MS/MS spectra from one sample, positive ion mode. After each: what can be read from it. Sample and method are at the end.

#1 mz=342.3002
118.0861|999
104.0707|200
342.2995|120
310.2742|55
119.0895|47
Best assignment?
Ion C20H40NO3+, likely [M+H]+ of C20H39NO3; structure open. Estimated probability 0.99. Observed at 14.9 min.
Peak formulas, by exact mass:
- 342.2995: precursor
- 310.2742: C19H36NO2+ (CH4O lost)
- 118.0861: C5H12NO2+
- 104.0707: C4H10NO2+

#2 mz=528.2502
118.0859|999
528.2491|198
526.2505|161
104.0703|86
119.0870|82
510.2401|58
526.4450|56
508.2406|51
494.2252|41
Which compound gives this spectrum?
Ion C29H31FN7O2+; neutral C29H30FN7O2, RDBE 18; structure open. Observed at 14.8 min.
Peak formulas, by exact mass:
- 528.2491: precursor
- 510.2401: C29H29FN7O+ (H2O lost)
- 508.2406: C29H30N7O2+ (HF lost)
- 494.2252: C28H28N7O2+ (CH3F lost)
- 118.0859: C5H12NO2+
- 104.0703: C4H10NO2+

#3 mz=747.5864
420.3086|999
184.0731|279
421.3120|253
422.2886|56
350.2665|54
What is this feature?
No confident match or formula. Observed at 14.5 min.

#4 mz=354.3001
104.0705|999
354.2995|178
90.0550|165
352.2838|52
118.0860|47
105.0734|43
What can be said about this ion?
The ion is C21H40NO3+. Estimated probability 0.99. Observed at 15.1 min.
Peak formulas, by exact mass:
- 354.2995: precursor
- 118.0860: C5H12NO2+
- 104.0705: C4H10NO2+
- 90.0550: C3H8NO2+

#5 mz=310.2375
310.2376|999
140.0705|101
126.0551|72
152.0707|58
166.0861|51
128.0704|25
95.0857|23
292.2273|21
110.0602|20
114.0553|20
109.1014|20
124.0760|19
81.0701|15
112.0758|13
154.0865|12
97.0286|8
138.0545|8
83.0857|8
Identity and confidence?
C18H31NO3, [M+H]+: CCCCCCCCCCCC(=O)c1c(O)c(C)n(C)c1O or an isomer (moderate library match). Branching and double-bond position are not determined by this spectrum. Observed at 14.4 min.
Peak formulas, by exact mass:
- 310.2376: precursor
- 292.2273: C18H30NO2+ (H2O lost)
- 166.0861: C9H12NO2+
- 154.0865: C8H12NO2+
- 152.0707: C8H10NO2+
- 140.0705: C7H10NO2+
- 138.0545: C7H8NO2+
- 128.0704: C6H10NO2+
- 126.0551: C6H8NO2+
- 124.0760: C7H10NO+
- 112.0758: C6H10NO+
- 110.0602: C6H8NO+
- 109.1014: C8H13+
- 97.0286: C5H5O2+
- 95.0857: C7H11+
- 83.0857: C6H11+
- 81.0701: C6H9+

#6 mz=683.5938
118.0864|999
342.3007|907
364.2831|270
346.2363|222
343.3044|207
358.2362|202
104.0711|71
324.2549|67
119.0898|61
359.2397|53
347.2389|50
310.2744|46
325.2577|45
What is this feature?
The ion is C40H79N2O6+. Estimated probability 0.98. Observed at 15.1 min.
Peak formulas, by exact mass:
- 364.2831: C22H38NO3+
- 358.2362: C22H32NO3+
- 346.2363: C21H32NO3+
- 342.3007: C20H40NO3+
- 310.2744: C19H36NO2+
- 118.0864: C5H12NO2+
- 104.0711: C4H10NO2+

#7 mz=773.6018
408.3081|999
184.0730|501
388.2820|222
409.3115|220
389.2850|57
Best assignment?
Not annotated. Observed at 14.7 min.

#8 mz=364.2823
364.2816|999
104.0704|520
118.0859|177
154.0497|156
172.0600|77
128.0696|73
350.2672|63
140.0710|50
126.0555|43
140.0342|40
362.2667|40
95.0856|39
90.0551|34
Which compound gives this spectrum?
Ion C20H39NNaO3+, likely [M+Na]+ of C20H39NO3; structure open. Another ion of the same compound would help confirm this. Estimated probability 0.92. Observed at 14.9 min.
Peak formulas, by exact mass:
- 364.2816: precursor
- 350.2672: C19H37NNaO3+ (CH2 lost)
- 140.0710: C7H10NO2+
- 128.0696: C6H10NO2+
- 126.0555: C6H8NO2+
- 118.0859: C5H12NO2+
- 104.0704: C4H10NO2+
- 95.0856: C7H11+
- 90.0551: C3H8NO2+

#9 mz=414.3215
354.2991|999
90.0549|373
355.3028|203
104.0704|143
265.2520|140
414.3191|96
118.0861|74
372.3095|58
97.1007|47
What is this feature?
Ion C23H44NO5+, likely [M+H]+ of C23H43NO5; structure open. Estimated probability 0.92. Observed at 14.8 min.
Structure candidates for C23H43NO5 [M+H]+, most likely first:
- CCCCCCCCCCCCCCCC(CC(=O)NC(C)C(=O)O)OC(C)=O (in silico) 0.12
- none of these 0.88
Peak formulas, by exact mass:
- 414.3191: precursor
- 372.3095: C21H42NO4+ (C2H2O lost)
- 354.2991: C21H40NO3+ (C2H4O2 lost)
- 265.2520: C18H33O+
- 118.0861: C5H12NO2+
- 104.0704: C4H10NO2+
- 97.1007: C7H13+
- 90.0549: C3H8NO2+

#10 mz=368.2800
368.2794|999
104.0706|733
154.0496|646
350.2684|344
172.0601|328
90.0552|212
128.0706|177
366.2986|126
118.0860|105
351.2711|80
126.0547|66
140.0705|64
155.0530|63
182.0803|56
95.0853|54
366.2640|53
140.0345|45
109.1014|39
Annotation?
The ion is C21H38NO4+. Estimated probability 1.00. Observed at 14.9 min.
Peak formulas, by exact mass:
- 368.2794: precursor
- 350.2684: C21H36NO3+ (H2O lost)
- 182.0803: C9H12NO3+
- 172.0601: C7H10NO4+
- 154.0496: C7H8NO3+
- 140.0705: C7H10NO2+
- 140.0345: C6H6NO3+
- 128.0706: C6H10NO2+
- 126.0547: C6H8NO2+
- 118.0860: C5H12NO2+
- 109.1014: C8H13+
- 104.0706: C4H10NO2+
- 95.0853: C7H11+
- 90.0552: C3H8NO2+

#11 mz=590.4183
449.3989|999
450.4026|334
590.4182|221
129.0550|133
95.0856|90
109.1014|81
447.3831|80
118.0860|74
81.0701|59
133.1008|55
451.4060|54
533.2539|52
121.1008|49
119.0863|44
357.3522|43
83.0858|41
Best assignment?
Ion C31H61NO7P+, likely [M+H]+ of C31H60NO7P; structure open. Class: Glycerophospholipids. Estimated probability 0.95. Observed at 14.9 min.
Peak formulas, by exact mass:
- 590.4182: precursor
- 449.3989: C29H53O3+
- 447.3831: C29H51O3+
- 357.3522: C26H45+
- 133.1008: C10H13+
- 129.0550: C6H9O3+
- 121.1008: C9H13+
- 119.0863: C9H11+
- 118.0860: C5H12NO2+
- 109.1014: C8H13+
- 95.0856: C7H11+
- 83.0858: C6H11+
- 81.0701: C6H9+

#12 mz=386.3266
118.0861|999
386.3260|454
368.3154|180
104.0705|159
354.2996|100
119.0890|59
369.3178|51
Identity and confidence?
The ion is C22H44NO4+. Class: Carboxylic acids and derivatives. Estimated probability 1.00. Observed at 14.6 min.
Peak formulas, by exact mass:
- 386.3260: precursor
- 368.3154: C22H42NO3+ (H2O lost)
- 354.2996: C21H40NO3+ (CH4O lost)
- 118.0861: C5H12NO2+
- 104.0705: C4H10NO2+

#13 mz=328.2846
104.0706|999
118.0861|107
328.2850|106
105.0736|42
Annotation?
Ion C19H38NO3+, likely [M+H]+ of C19H37NO3; structure open. Estimated probability 0.76. Observed at 14.4 min.
Peak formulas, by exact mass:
- 328.2850: precursor
- 118.0861: C5H12NO2+
- 104.0706: C4H10NO2+

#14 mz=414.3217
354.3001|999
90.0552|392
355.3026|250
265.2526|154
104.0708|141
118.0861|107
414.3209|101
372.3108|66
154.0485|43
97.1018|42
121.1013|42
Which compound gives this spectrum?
Ion C23H44NO5+, likely [M+H]+ of C23H43NO5; structure open. Estimated probability 0.92. Observed at 14.9 min.
Structure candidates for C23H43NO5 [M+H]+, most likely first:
- CCCCCCCCCCCCCCCC(CC(=O)NC(C)C(=O)O)OC(C)=O (in silico) 0.12
- none of these 0.88
Peak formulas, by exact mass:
- 414.3209: precursor
- 372.3108: C21H42NO4+ (C2H2O lost)
- 354.3001: C21H40NO3+ (C2H4O2 lost)
- 265.2526: C18H33O+
- 154.0485: C7H8NO3+
- 121.1013: C9H13+
- 118.0861: C5H12NO2+
- 104.0708: C4H10NO2+
- 97.1018: C7H13+
- 90.0552: C3H8NO2+

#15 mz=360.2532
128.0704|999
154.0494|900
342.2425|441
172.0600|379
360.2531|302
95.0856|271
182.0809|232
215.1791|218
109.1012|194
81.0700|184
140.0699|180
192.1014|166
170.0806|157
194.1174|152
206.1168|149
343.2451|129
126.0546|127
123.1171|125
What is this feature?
Ion C22H34NO3+, likely [M+H]+ of C22H33NO3; structure open. Estimated probability 0.93. Observed at 14.5 min.
Peak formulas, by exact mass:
- 360.2531: precursor
- 342.2425: C22H32NO2+ (H2O lost)
- 215.1791: C16H23+
- 206.1168: C12H16NO2+
- 194.1174: C11H16NO2+
- 192.1014: C11H14NO2+
- 182.0809: C9H12NO3+
- 170.0806: C8H12NO3+
- 154.0494: C7H8NO3+
- 140.0699: C7H10NO2+
- 128.0704: C6H10NO2+
- 126.0546: C6H8NO2+
- 123.1171: C9H15+
- 109.1012: C8H13+
- 95.0856: C7H11+
- 81.0700: C6H9+

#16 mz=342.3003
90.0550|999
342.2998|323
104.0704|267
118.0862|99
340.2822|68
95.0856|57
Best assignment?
Ion C20H40NO3+, likely [M+H]+ of C20H39NO3; structure open. Class: Carboxylic acids and derivatives. Estimated probability 0.99. Observed at 14.4 min.
Peak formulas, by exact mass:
- 342.2998: precursor
- 118.0862: C5H12NO2+
- 104.0704: C4H10NO2+
- 95.0856: C7H11+
- 90.0550: C3H8NO2+

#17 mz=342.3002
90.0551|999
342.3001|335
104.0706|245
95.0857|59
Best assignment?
Ion C20H40NO3+, likely [M+H]+ of C20H39NO3; structure open. Estimated probability 0.99. Observed at 14.4 min.
Peak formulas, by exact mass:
- 342.3001: precursor
- 104.0706: C4H10NO2+
- 95.0857: C7H11+
- 90.0551: C3H8NO2+

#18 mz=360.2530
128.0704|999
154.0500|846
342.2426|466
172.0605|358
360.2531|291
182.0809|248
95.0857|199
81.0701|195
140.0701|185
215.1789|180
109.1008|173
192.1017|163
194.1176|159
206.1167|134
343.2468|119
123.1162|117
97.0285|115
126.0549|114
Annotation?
Ion C22H34NO3+, likely [M+H]+ of C22H33NO3; structure open. Estimated probability 0.93. Observed at 14.5 min.
Peak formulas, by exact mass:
- 360.2531: precursor
- 342.2426: C22H32NO2+ (H2O lost)
- 215.1789: C16H23+
- 206.1167: C12H16NO2+
- 194.1176: C11H16NO2+
- 192.1017: C11H14NO2+
- 182.0809: C9H12NO3+
- 154.0500: C7H8NO3+
- 140.0701: C7H10NO2+
- 128.0704: C6H10NO2+
- 126.0549: C6H8NO2+
- 123.1162: C9H15+
- 109.1008: C8H13+
- 97.0285: C5H5O2+
- 95.0857: C7H11+
- 81.0701: C6H9+

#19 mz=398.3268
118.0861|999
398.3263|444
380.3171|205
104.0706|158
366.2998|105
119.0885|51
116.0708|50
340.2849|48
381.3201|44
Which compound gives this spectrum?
The ion is C23H44NO4+. Estimated probability 1.00. Observed at 14.4 min.
Peak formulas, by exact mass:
- 398.3263: precursor
- 380.3171: C23H42NO3+ (H2O lost)
- 366.2998: C22H40NO3+ (CH4O lost)
- 340.2849: C20H38NO3+ (C3H6O lost)
- 118.0861: C5H12NO2+
- 116.0708: C5H10NO2+
- 104.0706: C4H10NO2+

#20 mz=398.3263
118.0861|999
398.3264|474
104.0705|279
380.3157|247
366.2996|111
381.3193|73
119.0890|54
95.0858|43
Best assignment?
The ion is C23H44NO4+. Class: Carboxylic acids and derivatives. Estimated probability 1.00. Observed at 14.5 min.
Peak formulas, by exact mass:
- 398.3264: precursor
- 380.3157: C23H42NO3+ (H2O lost)
- 366.2996: C22H40NO3+ (CH4O lost)
- 118.0861: C5H12NO2+
- 104.0705: C4H10NO2+
- 95.0858: C7H11+

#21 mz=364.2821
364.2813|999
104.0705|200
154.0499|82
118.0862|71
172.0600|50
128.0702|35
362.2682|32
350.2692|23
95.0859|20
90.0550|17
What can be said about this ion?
Ion C20H39NNaO3+, likely [M+Na]+ of C20H39NO3; structure open. Class: Carboxylic acids and derivatives. Another ion of the same compound would help confirm this. Estimated probability 0.92. Observed at 15.0 min.
Peak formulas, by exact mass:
- 364.2813: precursor
- 128.0702: C6H10NO2+
- 118.0862: C5H12NO2+
- 104.0705: C4H10NO2+
- 95.0859: C7H11+
- 90.0550: C3H8NO2+

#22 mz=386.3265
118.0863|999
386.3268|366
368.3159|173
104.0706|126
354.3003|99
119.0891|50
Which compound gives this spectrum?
The ion is C22H44NO4+. Estimated probability 1.00. Observed at 14.6 min.
Peak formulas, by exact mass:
- 386.3268: precursor
- 368.3159: C22H42NO3+ (H2O lost)
- 354.3003: C21H40NO3+ (CH4O lost)
- 118.0863: C5H12NO2+
- 104.0706: C4H10NO2+

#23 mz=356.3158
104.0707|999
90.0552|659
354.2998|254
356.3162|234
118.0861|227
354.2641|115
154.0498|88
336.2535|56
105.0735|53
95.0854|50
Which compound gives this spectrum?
Ion C21H42NO3+, likely [M+H]+ of C21H41NO3; structure open. Estimated probability 0.99. Observed at 15.2 min.
Structure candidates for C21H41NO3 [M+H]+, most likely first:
- N-Stearoyl alanine, CCCCCCCCCCCCCCCCCC(=O)NC(C)C(=O)O 0.06
- 2-[methyl(octadecanoyl)amino]acetic acid, CCCCCCCCCCCCCCCCCC(=O)N(C)CC(=O)O 0.04
- none of these 0.90
Peak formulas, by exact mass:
- 356.3162: precursor
- 118.0861: C5H12NO2+
- 104.0707: C4H10NO2+
- 95.0854: C7H11+
- 90.0552: C3H8NO2+

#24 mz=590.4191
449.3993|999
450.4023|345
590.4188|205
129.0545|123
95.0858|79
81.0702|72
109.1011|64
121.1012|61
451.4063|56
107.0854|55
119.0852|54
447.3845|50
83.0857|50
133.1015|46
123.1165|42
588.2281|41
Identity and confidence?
Ion C31H61NO7P+, likely [M+H]+ of C31H60NO7P; structure open. Estimated probability 0.95. Observed at 14.4 min.
Peak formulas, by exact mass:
- 590.4188: precursor
- 449.3993: C29H53O3+
- 447.3845: C29H51O3+
- 133.1015: C10H13+
- 129.0545: C6H9O3+
- 123.1165: C9H15+
- 121.1012: C9H13+
- 119.0852: C9H11+
- 109.1011: C8H13+
- 107.0854: C8H11+
- 95.0858: C7H11+
- 83.0857: C6H11+
- 81.0702: C6H9+

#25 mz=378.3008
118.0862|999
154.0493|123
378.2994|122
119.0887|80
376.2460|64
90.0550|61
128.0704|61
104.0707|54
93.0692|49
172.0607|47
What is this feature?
The ion is C23H40NO3+. Estimated probability 0.99. Observed at 14.5 min.
Peak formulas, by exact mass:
- 378.2994: precursor
- 154.0493: C7H8NO3+
- 128.0704: C6H10NO2+
- 118.0862: C5H12NO2+
- 104.0707: C4H10NO2+
- 93.0692: C7H9+
- 90.0550: C3H8NO2+

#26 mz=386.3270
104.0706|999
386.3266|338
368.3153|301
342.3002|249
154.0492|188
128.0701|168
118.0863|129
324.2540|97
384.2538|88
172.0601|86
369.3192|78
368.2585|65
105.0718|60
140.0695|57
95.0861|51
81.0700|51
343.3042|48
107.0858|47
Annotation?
Ion formula probably C22H44NO4+. Estimated probability 0.51. Observed at 15.2 min.
Peak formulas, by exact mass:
- 386.3266: precursor
- 368.3153: C22H42NO3+ (H2O lost)
- 342.3002: C20H40NO3+ (C2H4O lost)
- 324.2540: C19H34NO3+ (C3H10O lost)
- 140.0695: C7H10NO2+
- 128.0701: C6H10NO2+
- 118.0863: C5H12NO2+
- 107.0858: C8H11+
- 104.0706: C4H10NO2+
- 95.0861: C7H11+
- 81.0700: C6H9+

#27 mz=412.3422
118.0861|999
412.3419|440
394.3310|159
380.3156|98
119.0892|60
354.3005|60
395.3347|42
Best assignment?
The ion is C24H46NO4+. Estimated probability 0.99. Observed at 15.1 min.
Peak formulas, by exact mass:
- 412.3419: precursor
- 394.3310: C24H44NO3+ (H2O lost)
- 380.3156: C23H42NO3+ (CH4O lost)
- 354.3005: C21H40NO3+ (C3H6O lost)
- 118.0861: C5H12NO2+

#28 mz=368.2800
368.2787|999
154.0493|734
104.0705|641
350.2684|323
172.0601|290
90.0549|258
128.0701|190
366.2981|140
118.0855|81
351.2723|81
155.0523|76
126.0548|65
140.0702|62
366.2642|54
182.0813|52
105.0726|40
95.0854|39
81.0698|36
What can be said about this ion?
The ion is C21H38NO4+. Estimated probability 1.00. Observed at 14.8 min.
Peak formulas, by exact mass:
- 368.2787: precursor
- 350.2684: C21H36NO3+ (H2O lost)
- 182.0813: C9H12NO3+
- 172.0601: C7H10NO4+
- 154.0493: C7H8NO3+
- 140.0702: C7H10NO2+
- 128.0701: C6H10NO2+
- 126.0548: C6H8NO2+
- 118.0855: C5H12NO2+
- 104.0705: C4H10NO2+
- 95.0854: C7H11+
- 90.0549: C3H8NO2+
- 81.0698: C6H9+

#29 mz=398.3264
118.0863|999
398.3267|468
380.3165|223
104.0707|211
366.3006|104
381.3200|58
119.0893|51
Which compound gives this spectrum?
The ion is C23H44NO4+. Estimated probability 1.00. Observed at 14.5 min.
Peak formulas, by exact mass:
- 398.3267: precursor
- 380.3165: C23H42NO3+ (H2O lost)
- 366.3006: C22H40NO3+ (CH4O lost)
- 118.0863: C5H12NO2+
- 104.0707: C4H10NO2+

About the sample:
Source: Melophlus (sponge)
This injection: extract: dichloromethane-methanol (1:1); method: C18 reversed phase, positive ESI, Bruker ImpactII Qq-TOF; material: frozen sponge tissue; setting: Guam
Data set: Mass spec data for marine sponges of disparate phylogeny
